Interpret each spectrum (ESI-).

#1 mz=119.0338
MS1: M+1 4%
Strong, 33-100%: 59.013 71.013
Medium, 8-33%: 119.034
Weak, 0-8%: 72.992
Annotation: The ion is C4H7O4-. Eluted at 7.6 min. Collision energy 30.
Fragment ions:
- 119.034: C4H7O4- (precursor)
- 72.992: C2HO3-
- 71.013: C3H3O2-
- 59.013: C2H3O2-

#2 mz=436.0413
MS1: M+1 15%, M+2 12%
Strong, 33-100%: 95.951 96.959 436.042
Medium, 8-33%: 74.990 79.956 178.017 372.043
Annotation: Putatively Glucoraphanin (C12H23NO10S3, [M-H]-): CS(=O)CCCCC(=NOS(=O)(=O)O)SC1OC(CO)C(O)C(O)C1O. (Organooxygen compounds). Eluted at 7.6 min. Collision energy 30.
Fragment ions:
- 436.042: C12H22NO10S3- (precursor)
- 178.017: C5H8NO4S-
- 96.959: HO4S- hydrogen sulfate
- 74.990: C2H3OS-

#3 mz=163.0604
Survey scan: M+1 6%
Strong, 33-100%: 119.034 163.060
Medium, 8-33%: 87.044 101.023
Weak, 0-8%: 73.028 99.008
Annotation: Best ion formula, uncertain: C6H11O5-. Eluted at 7.6 min. Collision energy 30.
Fragment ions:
- 163.060: C6H11O5- (precursor)
- 119.034: C4H7O4-
- 101.023: C4H5O3-
- 99.008: C4H3O3-
- 87.044: C4H7O2-
- 73.028: C3H5O2-

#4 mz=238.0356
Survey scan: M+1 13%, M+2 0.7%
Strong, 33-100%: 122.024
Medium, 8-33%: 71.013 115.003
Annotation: Ion C10H8NO6-, likely [M-H]- of C10H9NO6; structure open. Eluted at 7.6 min. Collision energy 30.
Fragment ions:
- 122.024: C6H4NO2-
- 115.003: C4H3O4-
- 71.013: C3H3O2-

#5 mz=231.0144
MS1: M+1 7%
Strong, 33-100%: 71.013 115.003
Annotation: The ion is C8H7O8-. Eluted at 7.6 min. Collision energy 30.
Fragment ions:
- 115.003: C4H3O4-
- 71.013: C3H3O2-

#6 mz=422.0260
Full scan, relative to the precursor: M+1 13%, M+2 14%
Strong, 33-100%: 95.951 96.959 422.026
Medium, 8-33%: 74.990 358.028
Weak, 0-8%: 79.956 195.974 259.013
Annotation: Putatively Glucoiberin (C11H21NO10S3, [M-H]-): CS(=O)CCCC(=NOS(=O)(=O)O)SC1OC(CO)C(O)C(O)C1O. (Organooxygen compounds). Eluted at 7.6 min. Collision energy 30.
Fragment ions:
- 422.026: C11H20NO10S3- (precursor)
- 195.974: C4H6NO4S2-
- 96.959: HO4S- hydrogen sulfate
- 74.990: C2H3OS-

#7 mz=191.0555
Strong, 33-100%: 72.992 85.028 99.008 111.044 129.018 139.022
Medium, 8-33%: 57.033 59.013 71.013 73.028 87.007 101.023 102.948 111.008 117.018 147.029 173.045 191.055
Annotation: The ion is C7H11O6-. Eluted at 7.7 min. Collision energy 30.
Fragment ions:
- 191.055: C7H11O6- (precursor)
- 173.045: C7H9O5-
- 147.029: C5H7O5-
- 129.018: C5H5O4-
- 117.018: C4H5O4-
- 111.044: C6H7O2-
- 111.008: C5H3O3-
- 101.023: C4H5O3-
- 99.008: C4H3O3-
- 87.007: C3H3O3-
- 85.028: C4H5O2-
- 73.028: C3H5O2-
- 72.992: C2HO3-
- 71.013: C3H3O2-
- 59.013: C2H3O2-
- 57.033: C3H5O-

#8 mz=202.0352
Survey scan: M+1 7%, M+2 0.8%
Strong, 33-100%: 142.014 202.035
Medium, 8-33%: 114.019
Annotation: Best ion formula, uncertain: C7H8NO6-. Eluted at 7.8 min. Collision energy 30.
Fragment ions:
- 202.035: C7H8NO6- (precursor)
- 142.014: C5H4NO4-
- 114.019: C4H4NO3-

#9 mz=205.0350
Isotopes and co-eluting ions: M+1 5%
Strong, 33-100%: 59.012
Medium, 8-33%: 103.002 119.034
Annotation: Ion C7H9O7-, likely [M-H]- of C7H10O7; structure open. Eluted at 7.8 min. Collision energy 30.
Fragment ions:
- 119.034: C4H7O4-
- 103.002: C3H3O4-
- 59.012: C2H3O2-

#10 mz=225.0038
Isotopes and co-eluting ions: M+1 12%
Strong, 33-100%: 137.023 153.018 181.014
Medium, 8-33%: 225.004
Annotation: Ion C9H5O7-, likely [M-H]- of C9H6O7; structure open. Eluted at 7.9 min. Collision energy 30.
Fragment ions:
- 225.004: C9H5O7- (precursor)
- 181.014: C8H5O5-
- 153.018: C7H5O4-
- 137.023: C7H5O3-
Structure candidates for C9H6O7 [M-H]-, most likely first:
- O=C(O)c1cc(O)c(O)c(=O)cc1C(=O)O (in silico) (9%)
- 2,4-dihydroxy-5-oxalobenzoic acid, O=C(O)C(=O)c1cc(C(=O)O)c(O)cc1O (5%)
- 5-hydroxybenzene-1,2,3-tricarboxylic acid, O=C(O)c1cc(O)cc(C(=O)O)c1C(=O)O (3%)
- other (83%)

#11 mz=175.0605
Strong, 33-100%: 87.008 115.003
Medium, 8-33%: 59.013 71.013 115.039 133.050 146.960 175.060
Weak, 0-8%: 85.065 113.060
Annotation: The ion is C7H11O5-. Eluted at 7.9 min. Collision energy 30.
Fragment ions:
- 175.060: C7H11O5- (precursor)
- 133.050: C5H9O4-
- 115.039: C5H7O3-
- 115.003: C4H3O4-
- 113.060: C6H9O2-
- 87.008: C3H3O3-
- 85.065: C5H9O-
- 71.013: C3H3O2-
- 59.013: C2H3O2-

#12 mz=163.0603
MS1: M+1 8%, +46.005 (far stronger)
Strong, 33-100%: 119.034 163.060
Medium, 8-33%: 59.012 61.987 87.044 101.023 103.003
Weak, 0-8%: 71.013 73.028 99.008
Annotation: Best ion formula, uncertain: C6H11O5-. Eluted at 8.0 min. Collision energy 30.
Fragment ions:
- 163.060: C6H11O5- (precursor)
- 119.034: C4H7O4-
- 103.003: C3H3O4-
- 101.023: C4H5O3-
- 99.008: C4H3O3-
- 87.044: C4H7O2-
- 73.028: C3H5O2-
- 71.013: C3H3O2-
- 59.012: C2H3O2-

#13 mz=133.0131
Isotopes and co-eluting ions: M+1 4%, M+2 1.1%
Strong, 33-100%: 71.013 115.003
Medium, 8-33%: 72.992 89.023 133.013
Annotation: The ion is C4H5O5-. Eluted at 8.0 min. Collision energy 30.
Fragment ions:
- 133.013: C4H5O5- (precursor)
- 115.003: C4H3O4-
- 89.023: C3H5O3-
- 72.992: C2HO3-
- 71.013: C3H3O2-

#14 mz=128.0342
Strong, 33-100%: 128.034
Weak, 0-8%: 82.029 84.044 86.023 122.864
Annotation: The ion is C5H6NO3-. Eluted at 8.0 min. Collision energy 30.
Fragment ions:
- 128.034: C5H6NO3- (precursor)
- 86.023: C3H4NO2-
- 84.044: C4H6NO-
- 82.029: C4H4NO-

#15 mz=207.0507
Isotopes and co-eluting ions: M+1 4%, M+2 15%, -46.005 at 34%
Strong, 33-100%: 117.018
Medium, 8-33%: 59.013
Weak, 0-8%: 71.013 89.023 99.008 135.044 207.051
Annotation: The ion is C7H11O7-. Eluted at 8.0 min. Collision energy 30.
Fragment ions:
- 207.051: C7H11O7- (precursor)
- 117.018: C4H5O4-
- 99.008: C4H3O3-
- 89.023: C3H5O3-
- 71.013: C3H3O2-
- 59.013: C2H3O2-

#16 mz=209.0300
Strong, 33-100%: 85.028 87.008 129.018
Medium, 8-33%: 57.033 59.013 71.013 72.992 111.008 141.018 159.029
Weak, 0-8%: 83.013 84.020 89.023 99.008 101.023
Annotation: The ion is C6H9O8-. Eluted at 8.0 min. Collision energy 30.
Fragment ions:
- 129.018: C5H5O4-
- 111.008: C5H3O3-
- 101.023: C4H5O3-
- 99.008: C4H3O3-
- 89.023: C3H5O3-
- 87.008: C3H3O3-
- 85.028: C4H5O2-
- 83.013: C4H3O2-
- 72.992: C2HO3-
- 71.013: C3H3O2-
- 59.013: C2H3O2-
- 57.033: C3H5O-

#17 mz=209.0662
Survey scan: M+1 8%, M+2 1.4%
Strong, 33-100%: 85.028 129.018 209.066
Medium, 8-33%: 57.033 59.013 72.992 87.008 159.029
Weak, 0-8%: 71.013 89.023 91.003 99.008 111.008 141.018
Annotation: Ion C7H13O7-, likely [M-H]- of C7H14O7; structure open. Eluted at 8.0 min. Collision energy 30.
Fragment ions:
- 209.066: C7H13O7- (precursor)
- 159.029: C6H7O5-
- 141.018: C6H5O4-
- 129.018: C5H5O4-
- 111.008: C5H3O3-
- 99.008: C4H3O3-
- 91.003: C2H3O4-
- 89.023: C3H5O3-
- 87.008: C3H3O3-
- 85.028: C4H5O2-
- 72.992: C2HO3-
- 71.013: C3H3O2-
- 59.013: C2H3O2-
- 57.033: C3H5O-
Structure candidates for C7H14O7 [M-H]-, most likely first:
- 2,4,5,6-tetrahydroxy-3-methoxyhexanoic acid, COC(C(O)C(=O)O)C(O)C(O)CO (in silico) (12%)
- COC(CO)C(O)C(O)C(O)C(=O)O (in silico) (3%)
- other (85%)

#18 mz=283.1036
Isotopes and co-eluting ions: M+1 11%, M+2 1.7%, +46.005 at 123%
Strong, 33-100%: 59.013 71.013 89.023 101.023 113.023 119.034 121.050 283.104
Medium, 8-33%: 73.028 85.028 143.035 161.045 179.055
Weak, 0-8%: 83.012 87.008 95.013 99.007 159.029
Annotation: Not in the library, but it fragments like Trehalose (OCC1OC(OC2OC(CO)C(O)C(O)C2O)C(O)C(O)C1O) offset by -58.0055 = -C2H2O2. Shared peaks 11, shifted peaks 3. So [M-H]- of C10H20O9. Eluted at 8.1 min. Collision energy 30.
Fragment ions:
- 283.104: C10H19O9- (precursor)
- 179.055: C6H11O6-
- 161.045: C6H9O5-
- 143.035: C6H7O4-
- 121.050: C4H9O4-
- 119.034: C4H7O4-
- 113.023: C5H5O3-
- 101.023: C4H5O3-
- 99.007: C4H3O3-
- 95.013: C5H3O2-
- 89.023: C3H5O3-
- 87.008: C3H3O3-
- 85.028: C4H5O2-
- 83.012: C4H3O2-
- 73.028: C3H5O2-
- 71.013: C3H3O2-
- 59.013: C2H3O2-

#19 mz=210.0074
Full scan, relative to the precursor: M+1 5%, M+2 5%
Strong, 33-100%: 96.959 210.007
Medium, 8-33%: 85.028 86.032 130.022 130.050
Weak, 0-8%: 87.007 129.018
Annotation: Ion C5H8NO6S-, likely [M-H]- of C5H9NO6S; structure open. Eluted at 8.1 min. Collision energy 30.
Fragment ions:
- 210.007: C5H8NO6S- (precursor)
- 130.050: C5H8NO3-
- 129.018: C5H5O4-
- 96.959: HO4S-
- 87.007: C3H3O3-
- 85.028: C4H5O2-

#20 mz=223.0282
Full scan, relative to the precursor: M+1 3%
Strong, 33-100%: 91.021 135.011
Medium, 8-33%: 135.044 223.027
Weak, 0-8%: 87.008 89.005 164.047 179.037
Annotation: Ion C7H11O6S-, likely [M-H]- of C7H12O6S; structure open. Eluted at 8.1 min. Collision energy 30.
Fragment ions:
- 223.027: C7H11O6S- (precursor)
- 179.037: C6H11O4S-
- 135.011: C4H7O3S-
- 91.021: C3H7OS-
- 89.005: C3H5OS-
- 87.008: C3H3O3-
Structure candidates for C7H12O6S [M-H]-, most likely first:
- O=C(O)C(O)CCSCC(O)C(=O)O (in silico) (14%)
- other (86%)

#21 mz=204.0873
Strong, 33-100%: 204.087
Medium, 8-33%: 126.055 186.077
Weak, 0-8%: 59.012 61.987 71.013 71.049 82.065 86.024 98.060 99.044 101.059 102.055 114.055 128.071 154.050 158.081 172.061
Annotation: The ion is C8H14NO5-. Likely class: Carboxylic acids and derivatives. Eluted at 8.1 min. Collision energy 30.
Fragment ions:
- 204.087: C8H14NO5- (precursor)
- 186.077: C8H12NO4-
- 172.061: C7H10NO4-
- 158.081: C7H12NO3-
- 154.050: C7H8NO3-
- 128.071: C6H10NO2-
- 126.055: C6H8NO2-
- 114.055: C5H8NO2-
- 102.055: C4H8NO2-
- 101.059: C5H9O2-
- 99.044: C5H7O2-
- 98.060: C5H8NO-
- 86.024: C3H4NO2-
- 82.065: C5H8N-
- 71.049: C4H7O-
- 71.013: C3H3O2-
- 59.012: C2H3O2-

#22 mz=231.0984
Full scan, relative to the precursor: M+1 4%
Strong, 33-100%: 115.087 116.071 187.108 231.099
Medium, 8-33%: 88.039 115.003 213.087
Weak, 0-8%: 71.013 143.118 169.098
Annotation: The ion is C9H15N2O5-. Likely class: Carboxylic acids and derivatives. Eluted at 8.2 min. Collision energy 30.
Fragment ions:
- 231.099: C9H15N2O5- (precursor)
- 213.087: C9H13N2O4-
- 187.108: C8H15N2O3-
- 143.118: C7H15N2O-
- 116.071: C5H10NO2-
- 115.087: C5H11N2O-
- 115.003: C4H3O4-
- 88.039: C3H6NO2-
- 71.013: C3H3O2-

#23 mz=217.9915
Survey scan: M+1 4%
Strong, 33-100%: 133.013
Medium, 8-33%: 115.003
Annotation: No confident match or formula. Eluted at 8.2 min. Collision energy 30.

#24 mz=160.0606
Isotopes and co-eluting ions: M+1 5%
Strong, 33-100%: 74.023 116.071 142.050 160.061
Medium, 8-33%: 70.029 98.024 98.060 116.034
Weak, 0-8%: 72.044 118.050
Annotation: [M-H]- of C6H11NO4; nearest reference CC(O)=NC(C(=O)O)C(C)O, or a close isomer. Eluted at 8.3 min. Collision energy 30.
Fragment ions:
- 160.061: C6H10NO4- (precursor)
- 118.050: C4H8NO3-
- 116.034: C4H6NO3-
- 98.024: C4H4NO2-
- 74.023: C2H4NO2-
- 72.044: C3H6NO-
- 70.029: C3H4NO-

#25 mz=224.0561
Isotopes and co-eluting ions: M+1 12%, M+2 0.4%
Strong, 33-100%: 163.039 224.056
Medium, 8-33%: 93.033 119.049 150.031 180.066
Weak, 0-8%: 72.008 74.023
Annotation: The ion is C10H10NO5-. Likely class: Carboxylic acids and derivatives. Eluted at 8.4 min. Collision energy 30.
Fragment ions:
- 224.056: C10H10NO5- (precursor)
- 180.066: C9H10NO3-
- 163.039: C9H7O3-
- 119.049: C8H7O-
- 93.033: C6H5O-
- 74.023: C2H4NO2-
- 72.008: C2H2NO2-

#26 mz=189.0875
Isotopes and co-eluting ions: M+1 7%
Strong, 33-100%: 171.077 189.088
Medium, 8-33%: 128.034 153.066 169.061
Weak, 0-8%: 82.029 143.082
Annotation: The ion is C7H13N2O4-. Likely class: Carboxylic acids and derivatives. Eluted at 8.4 min. Collision energy 30.
Fragment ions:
- 189.088: C7H13N2O4- (precursor)
- 171.077: C7H11N2O3-
- 153.066: C7H9N2O2-
- 143.082: C6H11N2O2-
- 128.034: C5H6NO3-
- 82.029: C4H4NO-

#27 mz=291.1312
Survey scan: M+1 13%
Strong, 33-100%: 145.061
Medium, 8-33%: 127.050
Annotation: The ion is C10H19N4O6-. Likely class: Carboxylic acids and derivatives. Eluted at 8.5 min. Collision energy 30.
Fragment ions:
- 145.061: C5H9N2O3-
- 127.050: C5H7N2O2-

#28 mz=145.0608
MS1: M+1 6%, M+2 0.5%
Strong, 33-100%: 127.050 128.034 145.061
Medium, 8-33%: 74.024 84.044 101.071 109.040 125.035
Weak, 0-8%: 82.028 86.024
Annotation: [M-H]-, C5H10N2O3, N=C(O)CCC(N)C(=O)O, Glutamine [level 2] Ambiguous: Ala-gly (CC(N)C(=O)NCC(=O)O) fits too. (Carboxylic acids and derivatives). Eluted at 8.5 min. Collision energy 30.
Fragment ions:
- 145.061: C5H9N2O3- (precursor)
- 128.034: C5H6NO3-
- 127.050: C5H7N2O2-
- 109.040: C5H5N2O-
- 101.071: C4H9N2O-
- 84.044: C4H6NO-
- 74.024: C2H4NO2-

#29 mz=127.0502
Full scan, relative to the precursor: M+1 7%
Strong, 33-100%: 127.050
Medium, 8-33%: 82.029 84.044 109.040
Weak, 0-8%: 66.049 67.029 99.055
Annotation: The ion is C5H7N2O2-. Eluted at 8.5 min. Collision energy 30.
Fragment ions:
- 127.050: C5H7N2O2- (precursor)
- 109.040: C5H5N2O-
- 99.055: C4H7N2O-
- 84.044: C4H6NO-
- 82.029: C4H4NO-
- 67.029: C3H3N2-

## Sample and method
Sample origin: Arabidopsis thaliana
Acquired on: Thermo Q Exactive HF hybrid Orbitrap
Material: plant tissue
Method: HILIC amide, negative mode
Dataset: Arabidopsis Nit1 knockout metabolomics
Accession: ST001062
